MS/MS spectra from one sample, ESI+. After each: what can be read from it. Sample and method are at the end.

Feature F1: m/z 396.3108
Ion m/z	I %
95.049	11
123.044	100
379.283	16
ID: Likely formula C23H38O4 ([M+NH4]+, ion C23H42NO4+). (p = 0.98). tR 438 s. Energy setting: 32.
Peak assignments: 379.283: C23H39O4+ loss of NH3; 123.044: C7H7O2+; 95.049: C6H7O+

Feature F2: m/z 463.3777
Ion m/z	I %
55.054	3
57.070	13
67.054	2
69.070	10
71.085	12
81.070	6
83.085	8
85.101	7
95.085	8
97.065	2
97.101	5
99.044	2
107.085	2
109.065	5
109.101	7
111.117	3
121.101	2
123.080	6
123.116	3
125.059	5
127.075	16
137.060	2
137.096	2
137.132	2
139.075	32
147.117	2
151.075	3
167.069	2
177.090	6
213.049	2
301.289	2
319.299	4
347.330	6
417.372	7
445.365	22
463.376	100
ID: Composition C29H51O4+; not identified further. (p = 0.98). tR 441 s. Energy setting: 32.
Peak assignments: 463.376: precursor; 445.365: C29H49O3+ loss of H2O; 417.372: C28H49O2+ loss of CH2O2; 347.330: C24H43O+ loss of C5H8O3; 319.299: C22H39O+ loss of C7H12O3; 301.289: C22H37+ loss of C7H14O4; 177.090: C11H13O2+; 167.069: C9H11O3+; 151.075: C9H11O2+; 147.117: C11H15+; 139.075: C8H11O2+; 137.132: C10H17+; 137.096: C9H13O+; 137.060: C8H9O2+; 127.075: C7H11O2+; 125.059: C7H9O2+; 111.117: C8H15+; 109.101: C8H13+; 109.065: C7H9O+; 107.085: C8H11+; 99.044: C5H7O2+; 97.101: C7H13+; 97.065: C6H9O+; 95.085: C7H11+; 85.101: C6H13+; 83.085: C6H11+; 81.070: C6H9+; 71.085: C5H11+; 69.070: C5H9+; 67.054: C5H7+; 57.070: C4H9+; 55.054: C4H7+

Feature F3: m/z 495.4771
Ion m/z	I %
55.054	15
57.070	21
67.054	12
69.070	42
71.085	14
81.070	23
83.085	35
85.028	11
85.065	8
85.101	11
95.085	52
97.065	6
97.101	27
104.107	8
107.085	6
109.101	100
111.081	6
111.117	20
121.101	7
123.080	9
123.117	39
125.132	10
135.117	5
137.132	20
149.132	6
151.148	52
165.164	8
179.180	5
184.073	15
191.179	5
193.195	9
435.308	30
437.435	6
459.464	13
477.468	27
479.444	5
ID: Ion formula probably C32H63O3+. This ion alone may not settle the call. (p = 0.84). tR 436 s. Energy setting: 32.
Peak assignments: 479.444: C31H59O3+ loss of CH4; 477.468: C32H61O2+ loss of H2O; 437.435: C29H57O2+ loss of C3H6O; 193.195: C14H25+; 191.179: C14H23+; 179.180: C13H23+; 165.164: C12H21+; 151.148: C11H19+; 149.132: C11H17+; 137.132: C10H17+; 135.117: C10H15+; 125.132: C9H17+; 111.117: C8H15+; 111.081: C7H11O+; 109.101: C8H13+; 107.085: C8H11+; 97.101: C7H13+; 97.065: C6H9O+; 95.085: C7H11+; 85.101: C6H13+; 85.065: C5H9O+; 85.028: C4H5O2+; 83.085: C6H11+; 81.070: C6H9+; 71.085: C5H11+; 69.070: C5H9+; 67.054: C5H7+; 57.070: C4H9+; 55.054: C4H7+

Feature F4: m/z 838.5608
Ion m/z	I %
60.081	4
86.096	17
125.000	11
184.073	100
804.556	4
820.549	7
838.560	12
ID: No confident match or formula. tR 439 s. Energy setting: 32.

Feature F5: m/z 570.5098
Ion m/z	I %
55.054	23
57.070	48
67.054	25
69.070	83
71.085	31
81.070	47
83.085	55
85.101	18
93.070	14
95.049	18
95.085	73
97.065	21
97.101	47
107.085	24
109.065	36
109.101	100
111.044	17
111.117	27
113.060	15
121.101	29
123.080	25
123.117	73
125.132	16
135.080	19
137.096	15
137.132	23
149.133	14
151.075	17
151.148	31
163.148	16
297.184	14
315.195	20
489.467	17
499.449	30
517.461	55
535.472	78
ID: Likely formula C34H64O5 ([M+NH4]+, ion C34H68NO5+). (p = 0.98). tR 437 s. Energy setting: 32.
Peak assignments: 535.472: C34H63O4+ loss of H2O + NH3; 517.461: C34H61O3+ loss of 2 H2O + NH3; 499.449: C34H59O2+ loss of H9NO3; 489.467: C33H61O2+ loss of CH7NO3; 163.148: C12H19+; 151.148: C11H19+; 151.075: C9H11O2+; 149.133: C11H17+; 137.132: C10H17+; 137.096: C9H13O+; 135.080: C9H11O+; 125.132: C9H17+; 113.060: C6H9O2+; 111.117: C8H15+; 111.044: C6H7O2+; 109.101: C8H13+; 109.065: C7H9O+; 107.085: C8H11+; 97.101: C7H13+; 97.065: C6H9O+; 95.085: C7H11+; 95.049: C6H7O+; 93.070: C7H9+; 85.101: C6H13+; 83.085: C6H11+; 81.070: C6H9+; 71.085: C5H11+; 69.070: C5H9+; 67.054: C5H7+; 57.070: C4H9+; 55.054: C4H7+

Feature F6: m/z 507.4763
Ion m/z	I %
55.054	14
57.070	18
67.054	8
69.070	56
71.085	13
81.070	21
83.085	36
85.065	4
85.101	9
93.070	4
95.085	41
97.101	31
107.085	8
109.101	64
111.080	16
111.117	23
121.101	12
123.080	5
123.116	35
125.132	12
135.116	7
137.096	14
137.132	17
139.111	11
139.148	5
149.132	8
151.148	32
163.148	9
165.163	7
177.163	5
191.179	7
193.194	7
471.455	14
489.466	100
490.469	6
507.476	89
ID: Composition C33H63O3+; not identified further. (p = 0.98). tR 449 s. Energy setting: 32.
Peak assignments: 507.476: precursor; 489.466: C33H61O2+ loss of H2O; 471.455: C33H59O+ loss of 2 H2O; 193.194: C14H25+; 191.179: C14H23+; 177.163: C13H21+; 165.163: C12H21+; 163.148: C12H19+; 151.148: C11H19+; 149.132: C11H17+; 139.148: C10H19+; 139.111: C9H15O+; 137.132: C10H17+; 137.096: C9H13O+; 135.116: C10H15+; 125.132: C9H17+; 111.117: C8H15+; 111.080: C7H11O+; 109.101: C8H13+; 107.085: C8H11+; 97.101: C7H13+; 95.085: C7H11+; 93.070: C7H9+; 85.101: C6H13+; 85.065: C5H9O+; 83.085: C6H11+; 81.070: C6H9+; 71.085: C5H11+; 69.070: C5H9+; 67.054: C5H7+; 57.070: C4H9+; 55.054: C4H7+

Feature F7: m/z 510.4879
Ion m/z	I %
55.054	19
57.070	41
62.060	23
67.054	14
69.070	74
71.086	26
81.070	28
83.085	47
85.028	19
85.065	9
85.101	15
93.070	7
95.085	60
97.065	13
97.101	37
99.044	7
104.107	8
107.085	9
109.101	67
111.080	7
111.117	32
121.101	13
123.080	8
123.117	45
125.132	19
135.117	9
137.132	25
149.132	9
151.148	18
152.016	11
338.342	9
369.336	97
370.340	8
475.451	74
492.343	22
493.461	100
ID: Composition C32H64NO3+; not identified further. (p = 0.92). tR 435 s. Energy setting: 32.
Peak assignments: 493.461: C32H61O3+ loss of NH3; 475.451: C32H59O2+ loss of H2O + NH3; 369.336: C23H45O3+ loss of C9H19N; 338.342: C22H44NO+ loss of C10H20O2; 151.148: C11H19+; 149.132: C11H17+; 137.132: C10H17+; 135.117: C10H15+; 125.132: C9H17+; 111.117: C8H15+; 111.080: C7H11O+; 109.101: C8H13+; 107.085: C8H11+; 99.044: C5H7O2+; 97.101: C7H13+; 97.065: C6H9O+; 95.085: C7H11+; 93.070: C7H9+; 85.101: C6H13+; 85.065: C5H9O+; 85.028: C4H5O2+; 83.085: C6H11+; 81.070: C6H9+; 71.086: C5H11+; 69.070: C5H9+; 67.054: C5H7+; 57.070: C4H9+; 55.054: C4H7+

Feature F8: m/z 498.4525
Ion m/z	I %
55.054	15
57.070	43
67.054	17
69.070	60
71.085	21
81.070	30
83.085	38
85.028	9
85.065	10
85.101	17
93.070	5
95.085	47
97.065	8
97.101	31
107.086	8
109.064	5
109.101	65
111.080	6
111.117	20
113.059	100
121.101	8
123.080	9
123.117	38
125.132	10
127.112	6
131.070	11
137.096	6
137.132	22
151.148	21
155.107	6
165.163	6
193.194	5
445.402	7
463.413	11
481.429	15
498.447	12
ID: Composition C30H60NO4+; not identified further. (p = 0.95). tR 438 s. Energy setting: 32.
Peak assignments: 498.447: precursor; 463.413: C30H55O3+ loss of H2O + NH3; 445.402: C30H53O2+ loss of 2 H2O + NH3; 193.194: C14H25+; 165.163: C12H21+; 155.107: C9H15O2+; 151.148: C11H19+; 137.132: C10H17+; 137.096: C9H13O+; 131.070: C6H11O3+; 127.112: C8H15O+; 125.132: C9H17+; 113.059: C6H9O2+; 111.117: C8H15+; 111.080: C7H11O+; 109.101: C8H13+; 109.064: C7H9O+; 107.086: C8H11+; 97.101: C7H13+; 97.065: C6H9O+; 95.085: C7H11+; 93.070: C7H9+; 85.101: C6H13+; 85.065: C5H9O+; 85.028: C4H5O2+; 83.085: C6H11+; 81.070: C6H9+; 71.085: C5H11+; 69.070: C5H9+; 67.054: C5H7+; 57.070: C4H9+; 55.054: C4H7+

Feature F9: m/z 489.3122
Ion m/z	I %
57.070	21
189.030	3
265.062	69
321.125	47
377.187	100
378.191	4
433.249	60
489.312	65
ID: Likely formula C29H45O4P ([M+H]+, ion C29H46O4P+). Likely class: Organic phosphoric acids and derivatives. (p = 0.96). tR 441 s. Energy setting: 32.
Peak assignments: 489.312: precursor; 433.249: C25H38O4P+ loss of C4H8; 377.187: C21H30O4P+ loss of C8H16; 321.125: C17H22O4P+ loss of C12H24; 265.062: C13H14O4P+; 57.070: C4H9+
Ranked candidates for C29H45O4P [M+H]+: bis(2,4-ditert-butylphenyl) methyl phosphate, COP(=O)(Oc1ccc(C(C)(C)C)cc1C(C)(C)C)Oc1ccc(C(C)(C)C)cc1C(C)(C)C, p=0.30; Cc1cc(C(C)(C)C)c(OP(=O)(O)Oc2ccc(C(C)(C)C)cc2C(C)(C)C)c(C(C)(C)C)c1 (in silico), p=0.08; not listed, p=0.62

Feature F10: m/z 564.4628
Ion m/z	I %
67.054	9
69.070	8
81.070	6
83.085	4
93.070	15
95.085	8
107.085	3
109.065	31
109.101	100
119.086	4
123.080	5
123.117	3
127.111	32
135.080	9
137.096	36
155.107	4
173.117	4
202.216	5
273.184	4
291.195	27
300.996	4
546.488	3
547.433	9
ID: Level 4: C34H58O5 | [M+NH4]+. tR 436 s. Energy setting: 32.
Peak assignments: 547.433: C34H59O5+ loss of NH3; 291.195: C18H27O3+; 202.216: C12H28NO+; 173.117: C9H17O3+; 155.107: C9H15O2+; 137.096: C9H13O+; 135.080: C9H11O+; 127.111: C8H15O+; 119.086: C9H11+; 109.101: C8H13+; 109.065: C7H9O+; 95.085: C7H11+; 93.070: C7H9+; 81.070: C6H9+; 69.070: C5H9+; 67.054: C5H7+

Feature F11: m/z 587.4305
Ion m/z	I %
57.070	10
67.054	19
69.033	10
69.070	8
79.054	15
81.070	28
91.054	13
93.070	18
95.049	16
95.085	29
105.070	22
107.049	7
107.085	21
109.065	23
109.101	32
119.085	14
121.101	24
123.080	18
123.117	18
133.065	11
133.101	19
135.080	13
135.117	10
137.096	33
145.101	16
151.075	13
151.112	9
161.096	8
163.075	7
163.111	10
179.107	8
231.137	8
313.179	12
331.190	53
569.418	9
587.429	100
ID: Composition C36H59O6+; not identified further. (p = 0.92). tR 445 s. Energy setting: 32.
Peak assignments: 587.429: precursor; 569.418: C36H57O5+ loss of H2O; 331.190: C20H27O4+; 313.179: C20H25O3+; 231.137: C15H19O2+; 179.107: C11H15O2+; 163.111: C11H15O+; 163.075: C10H11O2+; 161.096: C11H13O+; 151.112: C10H15O+; 151.075: C9H11O2+; 145.101: C11H13+; 137.096: C9H13O+; 135.117: C10H15+; 135.080: C9H11O+; 133.101: C10H13+; 133.065: C9H9O+; 119.085: C9H11+; 109.101: C8H13+; 109.065: C7H9O+; 107.085: C8H11+; 107.049: C7H7O+; 105.070: C8H9+; 95.085: C7H11+; 95.049: C6H7O+; 93.070: C7H9+; 91.054: C7H7+; 81.070: C6H9+; 79.054: C6H7+; 69.070: C5H9+; 69.033: C4H5O+; 67.054: C5H7+; 57.070: C4H9+

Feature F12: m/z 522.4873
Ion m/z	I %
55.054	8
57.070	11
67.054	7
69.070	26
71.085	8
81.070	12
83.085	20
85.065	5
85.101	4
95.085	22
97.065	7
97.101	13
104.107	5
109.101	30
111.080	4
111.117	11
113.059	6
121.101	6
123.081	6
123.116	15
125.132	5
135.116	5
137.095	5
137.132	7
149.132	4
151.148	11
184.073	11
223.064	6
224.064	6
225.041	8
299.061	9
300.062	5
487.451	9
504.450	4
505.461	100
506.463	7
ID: Ion formula probably C33H64NO3+. This ion alone may not settle the call. (p = 0.72). tR 441 s. Energy setting: 32.
Peak assignments: 505.461: C33H61O3+ loss of NH3; 487.451: C33H59O2+ loss of H2O + NH3; 151.148: C11H19+; 149.132: C11H17+; 137.132: C10H17+; 137.095: C9H13O+; 135.116: C10H15+; 125.132: C9H17+; 113.059: C6H9O2+; 111.117: C8H15+; 111.080: C7H11O+; 109.101: C8H13+; 104.107: C5H14NO+; 97.101: C7H13+; 97.065: C6H9O+; 95.085: C7H11+; 85.101: C6H13+; 85.065: C5H9O+; 83.085: C6H11+; 81.070: C6H9+; 71.085: C5H11+; 69.070: C5H9+; 67.054: C5H7+; 57.070: C4H9+; 55.054: C4H7+

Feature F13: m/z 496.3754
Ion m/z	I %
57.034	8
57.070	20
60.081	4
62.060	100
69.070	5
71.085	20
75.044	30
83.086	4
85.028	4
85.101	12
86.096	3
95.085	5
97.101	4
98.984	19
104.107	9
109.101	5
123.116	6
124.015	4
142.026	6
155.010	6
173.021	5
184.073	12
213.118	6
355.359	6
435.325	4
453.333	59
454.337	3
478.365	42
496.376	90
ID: Composition C25H55NO6P+; not identified further. Likely class: Glycerophospholipids. (p = 1.00). tR 449 s. Energy setting: 32.
Peak assignments: 496.376: precursor; 478.365: C25H53NO5P+ loss of H2O; 453.333: C23H50O6P+ loss of C2H5N; 435.325: C23H48O5P+ loss of C2H7NO; 184.073: C5H15NO4P+; 173.021: C3H10O6P+; 155.010: C3H8O5P+; 142.026: C2H9NO4P+; 124.015: C2H7NO3P+; 109.101: C8H13+; 104.107: C5H14NO+; 98.984: H4O4P+; 97.101: C7H13+; 95.085: C7H11+; 85.101: C6H13+; 75.044: C3H7O2+; 71.085: C5H11+; 69.070: C5H9+; 62.060: C2H8NO+; 57.070: C4H9+; 57.034: C3H5O+

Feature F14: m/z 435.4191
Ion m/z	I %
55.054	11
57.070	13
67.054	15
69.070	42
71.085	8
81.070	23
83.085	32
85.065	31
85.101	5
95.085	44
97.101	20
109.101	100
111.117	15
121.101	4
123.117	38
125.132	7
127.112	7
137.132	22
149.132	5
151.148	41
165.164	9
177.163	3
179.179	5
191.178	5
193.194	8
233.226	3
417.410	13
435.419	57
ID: Composition C29H55O2+; not identified further. (p = 0.96). tR 443 s. Energy setting: 32.
Peak assignments: 435.419: precursor; 417.410: C29H53O+ loss of H2O; 193.194: C14H25+; 191.178: C14H23+; 179.179: C13H23+; 165.164: C12H21+; 151.148: C11H19+; 149.132: C11H17+; 137.132: C10H17+; 127.112: C8H15O+; 125.132: C9H17+; 111.117: C8H15+; 109.101: C8H13+; 97.101: C7H13+; 95.085: C7H11+; 85.101: C6H13+; 85.065: C5H9O+; 83.085: C6H11+; 81.070: C6H9+; 71.085: C5H11+; 69.070: C5H9+; 67.054: C5H7+; 57.070: C4H9+; 55.054: C4H7+

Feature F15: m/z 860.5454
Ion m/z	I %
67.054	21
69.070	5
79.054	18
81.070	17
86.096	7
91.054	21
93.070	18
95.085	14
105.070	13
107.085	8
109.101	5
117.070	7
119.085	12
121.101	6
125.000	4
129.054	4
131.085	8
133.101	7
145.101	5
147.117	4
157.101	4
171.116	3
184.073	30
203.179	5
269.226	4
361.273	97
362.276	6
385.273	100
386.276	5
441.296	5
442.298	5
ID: Composition C48H79NO10P+; not identified further. Likely class: Glycerophospholipids. (p = 0.98). tR 449 s. Energy setting: 32.
Peak assignments: 441.296: C21H46O7P+; 361.273: C23H37O3+; 203.179: C15H23+; 184.073: C5H15NO4P+; 147.117: C11H15+; 145.101: C11H13+; 133.101: C10H13+; 131.085: C10H11+; 129.054: C6H9O3+; 119.085: C9H11+; 117.070: C9H9+; 109.101: C8H13+; 107.085: C8H11+; 105.070: C8H9+; 95.085: C7H11+; 93.070: C7H9+; 91.054: C7H7+; 86.096: C5H12N+; 81.070: C6H9+; 79.054: C6H7+; 69.070: C5H9+; 67.054: C5H7+

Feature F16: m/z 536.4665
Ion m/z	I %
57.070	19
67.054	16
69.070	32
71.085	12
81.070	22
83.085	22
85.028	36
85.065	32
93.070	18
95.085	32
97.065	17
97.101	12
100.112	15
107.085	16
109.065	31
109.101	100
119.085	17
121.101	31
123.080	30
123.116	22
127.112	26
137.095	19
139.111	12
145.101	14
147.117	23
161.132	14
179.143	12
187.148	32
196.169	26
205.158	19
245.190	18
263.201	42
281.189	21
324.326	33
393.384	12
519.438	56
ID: Ion formula probably C33H62NO4+. (p = 0.53). tR 446 s. Energy setting: 32.
Peak assignments: 519.438: C33H59O4+ loss of NH3; 324.326: C21H42NO+; 281.189: C20H25O+; 263.201: C17H27O2+; 245.190: C17H25O+; 205.158: C14H21O+; 196.169: C12H22NO+; 187.148: C14H19+; 179.143: C12H19O+; 161.132: C12H17+; 147.117: C11H15+; 145.101: C11H13+; 139.111: C9H15O+; 137.095: C9H13O+; 127.112: C8H15O+; 119.085: C9H11+; 109.101: C8H13+; 109.065: C7H9O+; 107.085: C8H11+; 100.112: C6H14N+; 97.101: C7H13+; 97.065: C6H9O+; 95.085: C7H11+; 93.070: C7H9+; 85.065: C5H9O+; 85.028: C4H5O2+; 83.085: C6H11+; 81.070: C6H9+; 71.085: C5H11+; 69.070: C5H9+; 67.054: C5H7+; 57.070: C4H9+

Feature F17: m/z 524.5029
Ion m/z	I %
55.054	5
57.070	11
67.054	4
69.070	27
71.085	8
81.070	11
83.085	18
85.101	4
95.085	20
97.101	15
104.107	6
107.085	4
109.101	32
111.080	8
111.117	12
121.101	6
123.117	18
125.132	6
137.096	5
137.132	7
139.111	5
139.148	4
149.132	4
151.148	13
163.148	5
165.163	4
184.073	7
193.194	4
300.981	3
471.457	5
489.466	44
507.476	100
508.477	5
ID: Composition C33H66NO3+; not identified further. (p = 0.92). tR 449 s. Energy setting: 32.
Peak assignments: 507.476: C33H63O3+ loss of NH3; 489.466: C33H61O2+ loss of H2O + NH3; 471.457: C33H59O+ loss of 2 H2O + NH3; 165.163: C12H21+; 163.148: C12H19+; 151.148: C11H19+; 139.111: C9H15O+; 137.132: C10H17+; 137.096: C9H13O+; 125.132: C9H17+; 111.117: C8H15+; 111.080: C7H11O+; 109.101: C8H13+; 97.101: C7H13+; 95.085: C7H11+; 85.101: C6H13+; 83.085: C6H11+; 81.070: C6H9+; 71.085: C5H11+; 69.070: C5H9+; 67.054: C5H7+; 57.070: C4H9+; 55.054: C4H7+

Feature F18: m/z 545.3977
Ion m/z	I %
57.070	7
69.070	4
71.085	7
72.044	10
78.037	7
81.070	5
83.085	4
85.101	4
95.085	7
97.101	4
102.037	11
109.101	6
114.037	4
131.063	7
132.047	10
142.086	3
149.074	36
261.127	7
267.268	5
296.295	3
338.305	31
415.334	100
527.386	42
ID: Likely formula C29H56N2O5S ([M+H]+, ion C29H57N2O5S+). Likely class: Fatty Acyls. (p = 0.96). tR 442 s. Energy setting: 32.
Peak assignments: 527.386: C29H55N2O4S+ loss of H2O; 415.334: C23H47N2O2S+ loss of C6H10O3; 338.305: C21H40NO2+; 267.268: C18H35O+; 149.074: C5H13N2OS+; 132.047: C5H10NOS+; 131.063: C5H11N2S+; 109.101: C8H13+; 102.037: C4H8NS+; 95.085: C7H11+; 85.101: C6H13+; 81.070: C6H9+; 78.037: C2H8NS+; 72.044: C3H6NO+; 71.085: C5H11+; 57.070: C4H9+
Ranked candidates for C29H56N2O5S [M+H]+: CCCCCCCCCCCCCCCCCC(=O)SCCNC(=O)CCNC(=O)C(O)C(C)(C)CO (in silico), p=0.21; not listed, p=0.79

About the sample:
Species: Mus musculus
MS platform: Thermo Q Exactive HF hybrid Orbitrap
Medium: standard chow diet
Material: liver
Dataset: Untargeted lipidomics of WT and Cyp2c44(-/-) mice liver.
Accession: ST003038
